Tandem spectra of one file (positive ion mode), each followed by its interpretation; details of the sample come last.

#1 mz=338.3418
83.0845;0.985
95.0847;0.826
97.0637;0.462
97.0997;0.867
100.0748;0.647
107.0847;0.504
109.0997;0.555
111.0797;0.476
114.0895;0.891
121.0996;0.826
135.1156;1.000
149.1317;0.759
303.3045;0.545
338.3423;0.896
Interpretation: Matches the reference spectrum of FA 22:1 amide: C22H43NO, ion [M+H]+. RT 585 s.
Peak formulas, by exact mass: 338.3423 C22H44NO+ (precursor); 149.1317 C11H17+; 135.1156 C10H15+; 121.0996 C9H13+; 114.0895 C6H12NO+; 111.0797 C7H11O+; 109.0997 C8H13+; 107.0847 C8H11+; 100.0748 C5H10NO+; 97.0997 C7H13+; 97.0637 C6H9O+; 95.0847 C7H11+; 83.0845 C6H11+

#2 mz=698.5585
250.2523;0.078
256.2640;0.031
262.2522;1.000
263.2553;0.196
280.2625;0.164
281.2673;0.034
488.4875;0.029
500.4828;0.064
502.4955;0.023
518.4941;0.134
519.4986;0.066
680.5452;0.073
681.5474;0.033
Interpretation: Ion C40H76NO8+, likely [M+H]+ of C40H75NO8; structure open. RT 610 s.
Peak formulas, by exact mass: 280.2625 C18H34NO+; 262.2522 C18H32N+; 250.2523 C17H32N+

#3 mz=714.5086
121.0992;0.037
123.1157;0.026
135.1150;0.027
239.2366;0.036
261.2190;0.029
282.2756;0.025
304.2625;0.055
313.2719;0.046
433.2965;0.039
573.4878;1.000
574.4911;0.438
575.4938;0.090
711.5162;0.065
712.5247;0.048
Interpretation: Lipid: PE 34:3 (C39H72NO8P, [M+H]+). RT 660 s.
Peak formulas, by exact mass: 313.2719 C19H37O3+; 304.2625 C20H34NO+

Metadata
Source given for the study: food metagenome
Instrument: maXis
Sample metadata: setting: solid material, frozen; food category: food_source_complex; method: C18 reverse phase UHPLC, ESI positive, Bruker maXis impact HD; material: Fondant_chocolate_covered; extract: ethanol-water (19:1)
Data set: GFOP - Food - Beverage - Data set 1
Accession: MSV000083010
